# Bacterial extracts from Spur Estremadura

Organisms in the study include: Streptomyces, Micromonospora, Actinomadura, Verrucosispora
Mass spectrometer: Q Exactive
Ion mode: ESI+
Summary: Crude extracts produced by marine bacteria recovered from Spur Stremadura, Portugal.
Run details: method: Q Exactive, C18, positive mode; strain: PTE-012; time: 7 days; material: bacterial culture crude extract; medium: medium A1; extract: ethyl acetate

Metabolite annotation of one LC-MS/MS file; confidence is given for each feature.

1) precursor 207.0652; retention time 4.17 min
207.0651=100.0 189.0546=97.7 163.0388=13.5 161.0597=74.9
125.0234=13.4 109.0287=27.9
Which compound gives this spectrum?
C11H11O4+; most likely C11H10O4 as [M+H]+. No structure assigned. (p = 0.75).
Annotated peaks: 109.0287 C6H5O2+ loss of C5H6O2; 125.0234 C6H5O3+ loss of C5H6O; 161.0597 C10H9O2+ loss of CH2O2; 163.0388 C9H7O3+ loss of C2H4O; 189.0546 C11H9O3+ loss of H2O; 207.0651 C11H11O4+ precursor

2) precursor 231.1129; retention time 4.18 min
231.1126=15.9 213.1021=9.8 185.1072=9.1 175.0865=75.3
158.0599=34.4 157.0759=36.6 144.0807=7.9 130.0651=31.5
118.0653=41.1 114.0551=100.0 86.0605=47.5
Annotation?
The ion is C13H15N2O2+. Likely class: Indoles and derivatives. (p = 1.00).
Annotated peaks: 86.0605 C4H8NO+ loss of C9H7NO; 114.0551 C5H8NO2+ loss of C8H7N; 118.0653 C8H8N+ loss of C5H7NO2; 130.0651 C9H8N+ loss of C4H7NO2; 144.0807 C10H10N+ loss of C3H5NO2; 157.0759 C10H9N2+ loss of C3H6O2; 158.0599 C10H8NO+ loss of C3H7NO; 175.0865 C10H11N2O+ loss of C3H4O; 185.1072 C12H13N2+ loss of CH2O2; 213.1021 C13H13N2O+ loss of H2O; 231.1126 C13H15N2O2+ precursor

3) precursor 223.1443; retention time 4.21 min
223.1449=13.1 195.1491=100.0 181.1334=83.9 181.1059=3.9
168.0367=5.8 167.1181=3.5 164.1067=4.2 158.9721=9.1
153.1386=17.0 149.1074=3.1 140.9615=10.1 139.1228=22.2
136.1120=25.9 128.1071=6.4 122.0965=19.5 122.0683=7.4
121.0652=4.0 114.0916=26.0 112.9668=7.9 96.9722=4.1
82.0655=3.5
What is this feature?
Ion formula probably C12H19N2O2+. (p = 0.90).
Annotated peaks: 114.0916 C6H12NO+ loss of C6H7NO; 121.0652 C8H9O+ loss of C4H10N2O; 122.0965 C8H12N+ loss of C4H7NO2; 128.1071 C7H14NO+ loss of C5H5NO; 136.1120 C9H14N+ loss of C3H5NO2; 139.1228 C8H15N2+ loss of C4H4O2; 153.1386 C9H17N2+ loss of C3H2O2; 164.1067 C10H14NO+ loss of C2H5NO; 181.1334 C10H17N2O+ loss of C2H2O; 195.1491 C11H19N2O+ loss of CO; 223.1449 C12H19N2O2+ precursor

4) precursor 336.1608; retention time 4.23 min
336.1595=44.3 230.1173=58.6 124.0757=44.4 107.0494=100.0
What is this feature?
C21H22NO3+; most likely C21H21NO3 as [M+H]+. No structure assigned. (p = 1.00).
Ranked candidates for C21H21NO3 [M+H]+: 2-[[bis[(2-hydroxyphenyl)methyl]amino]methyl]phenol, Oc1ccccc1CN(Cc1ccccc1O)Cc1ccccc1O: 47%; not listed: 53%
Annotated peaks: 107.0494 C7H7O+; 124.0757 C7H10NO+; 230.1173 C14H16NO2+ loss of C7H6O; 336.1595 C21H22NO3+ precursor

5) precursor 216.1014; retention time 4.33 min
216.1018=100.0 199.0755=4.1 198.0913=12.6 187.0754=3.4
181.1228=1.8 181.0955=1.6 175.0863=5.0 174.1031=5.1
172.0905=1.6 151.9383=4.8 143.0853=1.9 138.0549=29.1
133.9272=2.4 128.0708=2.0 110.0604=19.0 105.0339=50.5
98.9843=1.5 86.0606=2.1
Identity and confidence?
C13H14NO2+; most likely C13H13NO2 as [M+H]+. No structure assigned. (p = 0.93).
Ranked candidates for C13H13NO2 [M+H]+: 5-phenacyl-2,3-dihydro-1H-pyridin-6-one, O=C1NCCC=C1CC(=O)c1ccccc1: 50%; 3-benzoyl-1-ethenylpyrrolidin-2-one, C=CN1CCC(C(=O)c2ccccc2)C1=O: 6%; not listed: 44%
Annotated peaks: 86.0606 C4H8NO+ loss of C9H6O; 105.0339 C7H5O+ loss of C6H9NO; 110.0604 C6H8NO+ loss of C7H6O; 138.0549 C7H8NO2+ loss of C6H6; 174.1031 C12H14O+•; 187.0754 C12H11O2+ loss of CH3N; 198.0913 C13H12NO+ loss of H2O; 199.0755 C13H11O2+ loss of NH3; 216.1018 C13H14NO2+ precursor

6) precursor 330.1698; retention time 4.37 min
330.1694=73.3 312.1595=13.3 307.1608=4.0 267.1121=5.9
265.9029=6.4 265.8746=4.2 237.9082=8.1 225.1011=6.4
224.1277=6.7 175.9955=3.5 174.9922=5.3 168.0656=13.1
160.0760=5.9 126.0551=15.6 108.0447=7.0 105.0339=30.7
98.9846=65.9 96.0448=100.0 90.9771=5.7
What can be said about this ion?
The ion is C19H24NO4+. (p = 0.96).
Annotated peaks: 96.0448 C5H6NO+; 105.0339 C7H5O+; 108.0447 C6H6NO+; 126.0551 C6H8NO2+; 160.0760 C10H10NO+ loss of C9H14O3; 168.0656 C8H10NO3+ loss of C11H14O; 224.1277 C12H18NO3+ loss of C7H6O; 312.1595 C19H22NO3+ loss of H2O; 330.1694 C19H24NO4+ precursor

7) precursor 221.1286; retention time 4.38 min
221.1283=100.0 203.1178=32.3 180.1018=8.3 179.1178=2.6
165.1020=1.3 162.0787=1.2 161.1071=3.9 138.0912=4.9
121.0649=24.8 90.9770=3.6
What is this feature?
C12H17N2O2+; most likely C12H16N2O2 as [M+H]+. No structure assigned. (p = 0.77).
Annotated peaks: 121.0649 C8H9O+ loss of C4H8N2O; 138.0912 C8H12NO+ loss of C4H5NO; 161.1071 C10H13N2+ loss of C2H4O2; 179.1178 C10H15N2O+ loss of C2H2O; 180.1018 C10H14NO2+ loss of C2H3N; 203.1178 C12H15N2O+ loss of H2O; 221.1283 C12H17N2O2+ precursor

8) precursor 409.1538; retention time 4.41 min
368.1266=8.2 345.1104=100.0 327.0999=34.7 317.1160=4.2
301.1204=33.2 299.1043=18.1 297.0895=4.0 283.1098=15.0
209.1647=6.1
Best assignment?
Not annotated.

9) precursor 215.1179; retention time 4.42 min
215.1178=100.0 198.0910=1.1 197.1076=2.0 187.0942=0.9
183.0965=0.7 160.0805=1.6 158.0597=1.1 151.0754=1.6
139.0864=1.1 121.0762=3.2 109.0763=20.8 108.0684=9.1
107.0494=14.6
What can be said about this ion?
C13H15N2O+; most likely C13H14N2O as [M+H]+. No structure assigned. (p = 0.97).
Annotated peaks: 107.0494 C7H7O+ loss of C6H8N2; 108.0684 C6H8N2+•; 109.0763 C6H9N2+ loss of C7H6O; 121.0762 C7H9N2+ loss of C6H6O; 139.0864 C7H11N2O+ loss of C6H4; 158.0597 C10H8NO+ loss of C3H7N; 197.1076 C13H13N2+ loss of H2O; 198.0910 C13H12NO+ loss of NH3; 215.1178 C13H15N2O+ precursor

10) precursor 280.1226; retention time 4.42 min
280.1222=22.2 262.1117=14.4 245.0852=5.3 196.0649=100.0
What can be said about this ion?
C12H18N5OS+; most likely C12H17N5OS as [M+H]+. No structure assigned. (p = 0.97).
Ranked candidates for C12H17N5OS [M+H]+: CSc1nc(NCC=C(C)CO)c2c(ncn2C)n1: 19%; CSc1nc(NCC=C(C)CO)c2ncn(C)c2n1 (in silico): 6%; CSc1nc(N(C)CC=C(C)CO)c2[nH]cnc2n1 (in silico): 4%; not listed: 71%
Annotated peaks: 196.0649 C7H10N5S+ loss of C5H8O; 245.0852 C12H13N4S+ loss of H2O + NH3; 262.1117 C12H16N5S+ loss of H2O; 280.1222 C12H18N5OS+ precursor

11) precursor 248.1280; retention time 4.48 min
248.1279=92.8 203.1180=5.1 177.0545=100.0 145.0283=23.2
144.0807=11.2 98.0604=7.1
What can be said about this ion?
C14H18NO3+; most likely C14H17NO3 as [M+H]+. No structure assigned. Likely class: Cinnamic acids and derivatives. (p = 0.72).
Ranked candidates for C14H17NO3 [M+H]+: COc1cc(C=CC(=O)N2CCCC2)ccc1O: 48%; not listed: 52%
Annotated peaks: 98.0604 C5H8NO+ loss of C9H10O2; 144.0807 C10H10N+ loss of C4H8O3; 145.0283 C9H5O2+ loss of C5H13NO; 177.0545 C10H9O3+ loss of C4H9N; 248.1279 C14H18NO3+ precursor

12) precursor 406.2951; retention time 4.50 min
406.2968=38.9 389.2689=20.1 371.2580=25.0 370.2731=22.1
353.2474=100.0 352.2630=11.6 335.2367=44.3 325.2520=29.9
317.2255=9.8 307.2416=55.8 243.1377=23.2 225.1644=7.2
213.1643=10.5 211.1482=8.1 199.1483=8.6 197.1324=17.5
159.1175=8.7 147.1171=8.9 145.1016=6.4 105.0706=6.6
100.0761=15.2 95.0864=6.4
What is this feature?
The ion is C24H40NO4+. Likely class: Steroids and steroid derivatives. (p = 0.98).
Annotated peaks: 95.0864 C7H11+; 100.0761 C5H10NO+; 105.0706 C8H9+; 145.1016 C11H13+; 147.1171 C11H15+; 159.1175 C12H15+; 197.1324 C15H17+; 199.1483 C15H19+; 211.1482 C16H19+ loss of C8H21NO4; 213.1643 C16H21+ loss of C8H19NO4; 307.2416 C23H31+ loss of CH9NO4; 317.2255 C24H29+ loss of H11NO4; 325.2520 C23H33O+ loss of CH7NO3; 335.2367 C24H31O+ loss of H9NO3; 352.2630 C24H34NO+ loss of 3 H2O; 353.2474 C24H33O2+ loss of 2 H2O + NH3; 370.2731 C24H36NO2+ loss of 2 H2O; 371.2580 C24H35O3+ loss of H2O + NH3; 389.2689 C24H37O4+ loss of NH3; 406.2968 C24H40NO4+ precursor

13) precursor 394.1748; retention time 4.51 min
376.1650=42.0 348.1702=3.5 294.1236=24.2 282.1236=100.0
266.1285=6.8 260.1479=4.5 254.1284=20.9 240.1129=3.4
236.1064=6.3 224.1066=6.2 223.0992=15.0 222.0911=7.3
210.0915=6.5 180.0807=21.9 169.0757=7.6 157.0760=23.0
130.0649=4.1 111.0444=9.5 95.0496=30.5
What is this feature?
C22H24N3O4+; most likely C22H23N3O4 as [M+H]+. No structure assigned. (p = 0.91).
Annotated peaks: 95.0496 C6H7O+; 111.0444 C6H7O2+; 130.0649 C9H8N+; 157.0760 C10H9N2+; 169.0757 C11H9N2+; 180.0807 C13H10N+; 210.0915 C14H12NO+ loss of C8H12N2O3; 222.0911 C15H12NO+ loss of C7H12N2O3; 223.0992 C15H13NO+•; 224.1066 C15H14NO+ loss of C7H10N2O3; 236.1064 C16H14NO+ loss of C6H10N2O3; 254.1284 C15H16N3O+ loss of C7H8O3; 266.1285 C16H16N3O+ loss of C6H8O3; 282.1236 C16H16N3O2+ loss of C6H8O2; 294.1236 C17H16N3O2+ loss of C5H8O2; 376.1650 C22H22N3O3+ loss of H2O

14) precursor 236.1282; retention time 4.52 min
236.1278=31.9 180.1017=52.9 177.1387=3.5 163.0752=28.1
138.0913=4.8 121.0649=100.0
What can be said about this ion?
C13H18NO3+; most likely C13H17NO3 as [M+H]+. No structure assigned. Likely class: Phenol esters. (p = 0.91).
Ranked candidates for C13H17NO3 [M+H]+: CCC(=O)NCCc1ccc(OC(C)=O)cc1 (in silico): 12%; not listed: 88%
Annotated peaks: 121.0649 C8H9O+ loss of C5H9NO2; 138.0913 C8H12NO+ loss of C5H6O2; 163.0752 C10H11O2+ loss of C3H7NO; 180.1017 C10H14NO2+ loss of C3H4O; 236.1278 C13H18NO3+ precursor

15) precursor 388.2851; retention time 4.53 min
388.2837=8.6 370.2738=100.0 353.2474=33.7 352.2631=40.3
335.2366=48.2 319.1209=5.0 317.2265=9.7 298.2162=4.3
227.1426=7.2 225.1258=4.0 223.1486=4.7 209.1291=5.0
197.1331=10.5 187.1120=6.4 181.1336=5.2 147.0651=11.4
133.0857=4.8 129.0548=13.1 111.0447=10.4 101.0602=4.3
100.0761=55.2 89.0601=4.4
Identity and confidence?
Ion formula probably C24H38NO3+. Likely class: Steroids and steroid derivatives. (p = 0.79).
Ranked candidates: CC(CCC(N)=O)C1CCC2C3C(=O)CC4CC(O)CCC4(C)C3CC(O)C12C as [M+H-H2O]+ (in silico): 11%; CC(CCC(N)=O)C1CCC2C3CCC4CC(=O)CCC4(C)C3CC(=O)C12C as [M+H]+: 4%; not listed: 85%
Annotated peaks: 100.0761 C5H10NO+; 101.0602 C5H9O2+; 111.0447 C6H7O2+; 129.0548 C6H9O3+; 187.1120 C13H15O+; 197.1331 C15H17+ loss of C9H21NO3; 227.1426 C16H19O+ loss of C8H19NO2; 298.2162 C20H28NO+ loss of C4H10O2; 317.2265 C24H29+ loss of H9NO3; 335.2366 C24H31O+ loss of 2 H2O + NH3; 352.2631 C24H34NO+ loss of 2 H2O; 353.2474 C24H33O2+ loss of H2O + NH3; 370.2738 C24H36NO2+ loss of H2O; 388.2837 C24H38NO3+ precursor

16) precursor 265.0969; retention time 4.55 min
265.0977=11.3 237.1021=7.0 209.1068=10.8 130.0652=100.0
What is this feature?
Ion formula probably C16H13N2O2+. (p = 0.58).
Annotated peaks: 130.0652 C9H8N+ loss of C7H5NO2; 209.1068 C14H13N2+ loss of C2O2; 237.1021 C15H13N2O+ loss of CO; 265.0977 C16H13N2O2+ precursor

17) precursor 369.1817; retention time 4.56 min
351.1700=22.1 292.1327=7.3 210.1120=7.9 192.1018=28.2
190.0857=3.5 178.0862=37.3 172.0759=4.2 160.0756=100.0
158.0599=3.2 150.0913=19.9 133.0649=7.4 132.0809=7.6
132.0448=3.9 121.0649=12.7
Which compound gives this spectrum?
C21H25N2O4+; most likely C21H24N2O4 as [M+H]+. No structure assigned. (p = 0.97).
Annotated peaks: 121.0649 C8H9O+; 132.0809 C9H10N+; 133.0649 C9H9O+; 150.0913 C9H12NO+; 160.0756 C10H10NO+; 172.0759 C11H10NO+ loss of C10H15NO3; 178.0862 C10H12NO2+ loss of C11H13NO2; 192.1018 C11H14NO2+ loss of C10H11NO2; 210.1120 C11H16NO3+ loss of C10H9NO; 292.1327 C19H18NO2+ loss of C2H7NO2; 351.1700 C21H23N2O3+ loss of H2O

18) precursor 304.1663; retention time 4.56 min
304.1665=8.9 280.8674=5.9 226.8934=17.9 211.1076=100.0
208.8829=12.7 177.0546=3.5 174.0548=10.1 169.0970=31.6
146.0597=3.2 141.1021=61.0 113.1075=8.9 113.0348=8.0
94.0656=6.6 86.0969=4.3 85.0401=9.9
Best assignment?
C16H22N3O3+; most likely C16H21N3O3 as [M+H]+. No structure assigned. Likely class: Carboxylic acids and derivatives. (p = 0.96).
Ranked candidates for C16H21N3O3 [M+H]+: CC(C)CC1NC(=O)C(CC(=O)Nc2ccccc2)NC1=O (in silico): 16%; not listed: 84%
Annotated peaks: 85.0401 C3H5N2O+; 86.0969 C5H12N+; 94.0656 C6H8N+; 113.0348 C4H5N2O2+ loss of C12H17NO; 113.1075 C6H13N2+ loss of C10H9NO3; 141.1021 C7H13N2O+ loss of C9H9NO2; 169.0970 C8H13N2O2+ loss of C8H9NO; 174.0548 C10H8NO2+ loss of C6H14N2O; 211.1076 C10H15N2O3+ loss of C6H7N; 304.1665 C16H22N3O3+ precursor

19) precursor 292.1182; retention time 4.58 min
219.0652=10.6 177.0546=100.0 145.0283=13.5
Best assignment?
The ion is C15H18NO5+. (p = 0.99).
Annotated peaks: 145.0283 C9H5O2+ loss of C6H13NO3; 177.0546 C10H9O3+ loss of C5H9NO2; 219.0652 C12H11O4+ loss of C3H7NO

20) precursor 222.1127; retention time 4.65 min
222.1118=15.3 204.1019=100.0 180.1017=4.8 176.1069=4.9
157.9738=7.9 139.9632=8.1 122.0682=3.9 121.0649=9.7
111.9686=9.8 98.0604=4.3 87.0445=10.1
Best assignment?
C12H16NO3+; most likely C12H15NO3 as [M+H]+. No structure assigned. (p = 0.85).
Annotated peaks: 87.0445 C4H7O2+ loss of C8H9NO; 98.0604 C5H8NO+ loss of C7H8O2; 121.0649 C8H9O+ loss of C4H7NO2; 176.1069 C11H14NO+ loss of CH2O2; 180.1017 C10H14NO2+ loss of C2H2O; 204.1019 C12H14NO2+ loss of H2O; 222.1118 C12H16NO3+ precursor

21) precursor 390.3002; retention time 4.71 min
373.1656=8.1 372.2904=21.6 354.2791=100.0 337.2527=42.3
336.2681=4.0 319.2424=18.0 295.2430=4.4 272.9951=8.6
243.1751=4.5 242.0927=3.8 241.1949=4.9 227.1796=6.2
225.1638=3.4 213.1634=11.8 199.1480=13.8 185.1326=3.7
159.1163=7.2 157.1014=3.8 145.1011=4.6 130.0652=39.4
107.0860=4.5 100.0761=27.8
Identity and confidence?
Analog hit: glycocholic acid | CC(CCC(=O)NCC(=O)O)C1CCC2C3C(O)CC4CC(O)CCC4(C)C3CC(O)C12C | [M+H-H2O]+ | delta -58.0055 | -C2H2O2. Ion formula C24H40NO3+. Treat the relationship as a lead only.
Annotated peaks: 100.0761 C5H10NO+; 107.0860 C8H11+; 145.1011 C11H13+; 157.1014 C12H13+; 159.1163 C12H15+; 185.1326 C14H17+; 199.1480 C15H19+ loss of C9H21NO3; 213.1634 C16H21+ loss of C8H19NO3; 227.1796 C17H23+ loss of C7H17NO3; 241.1949 C18H25+ loss of C6H15NO3; 295.2430 C22H31+ loss of C2H9NO3; 319.2424 C24H31+ loss of H9NO3; 337.2527 C24H33O+ loss of 2 H2O + NH3; 354.2791 C24H36NO+ loss of 2 H2O; 372.2904 C24H38NO2+ loss of H2O

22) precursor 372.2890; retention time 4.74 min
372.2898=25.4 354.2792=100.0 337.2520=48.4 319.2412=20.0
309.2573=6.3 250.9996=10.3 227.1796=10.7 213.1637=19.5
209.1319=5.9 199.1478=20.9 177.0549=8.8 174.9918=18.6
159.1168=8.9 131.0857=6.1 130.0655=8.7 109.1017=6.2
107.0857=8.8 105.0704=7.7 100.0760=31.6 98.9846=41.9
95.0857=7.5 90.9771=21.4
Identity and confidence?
The ion is C24H38NO2+. Likely class: Steroids and steroid derivatives. (p = 0.98) May be an in-source fragment of 21.
Annotated peaks: 95.0857 C7H11+; 100.0760 C5H10NO+; 105.0704 C8H9+; 107.0857 C8H11+; 109.1017 C8H13+; 130.0655 C9H8N+; 131.0857 C10H11+; 159.1168 C12H15+; 199.1478 C15H19+ loss of C9H19NO2; 213.1637 C16H21+ loss of C8H17NO2; 227.1796 C17H23+ loss of C7H15NO2; 309.2573 C23H33+ loss of CH5NO2; 319.2412 C24H31+ loss of 2 H2O + NH3; 337.2520 C24H33O+ loss of H2O + NH3; 354.2792 C24H36NO+ loss of H2O; 372.2898 C24H38NO2+ precursor

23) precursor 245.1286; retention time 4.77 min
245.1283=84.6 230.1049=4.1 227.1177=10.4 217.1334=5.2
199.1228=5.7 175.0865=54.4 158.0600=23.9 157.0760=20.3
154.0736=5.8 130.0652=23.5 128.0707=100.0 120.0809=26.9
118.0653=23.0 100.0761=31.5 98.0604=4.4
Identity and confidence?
The ion is C14H17N2O2+. (p = 1.00).
Annotated peaks: 98.0604 C5H8NO+ loss of C9H9NO; 100.0761 C5H10NO+ loss of C9H7NO; 118.0653 C8H8N+ loss of C6H9NO2; 120.0809 C8H10N+ loss of C6H7NO2; 128.0707 C6H10NO2+ loss of C8H7N; 130.0652 C9H8N+ loss of C5H9NO2; 157.0760 C10H9N2+ loss of C4H8O2; 158.0600 C10H8NO+ loss of C4H9NO; 175.0865 C10H11N2O+ loss of C4H6O; 199.1228 C13H15N2+ loss of CH2O2; 217.1334 C13H17N2O+ loss of CO; 227.1177 C14H15N2O+ loss of H2O; 245.1283 C14H17N2O2+ precursor

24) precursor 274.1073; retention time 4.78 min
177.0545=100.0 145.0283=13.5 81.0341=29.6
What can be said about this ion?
The ion is C15H16NO4+. Likely class: Cinnamic acids and derivatives. (p = 1.00).
Annotated peaks: 81.0341 C5H5O+ loss of C10H11NO3; 145.0283 C9H5O2+ loss of C6H11NO2; 177.0545 C10H9O3+ loss of C5H7NO

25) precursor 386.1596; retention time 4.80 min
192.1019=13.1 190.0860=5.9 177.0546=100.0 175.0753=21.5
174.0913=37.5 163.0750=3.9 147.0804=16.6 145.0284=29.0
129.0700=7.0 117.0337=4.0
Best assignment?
C21H24NO6+; most likely C21H23NO6 as [M+H]+. No structure assigned. (p = 0.84).
Annotated peaks: 129.0700 C10H9+; 145.0284 C9H5O2+; 147.0804 C10H11O+; 174.0913 C11H12NO+; 175.0753 C11H11O2+; 177.0546 C10H9O3+; 190.0860 C11H12NO2+ loss of C10H12O4; 192.1019 C11H14NO2+ loss of C10H10O4
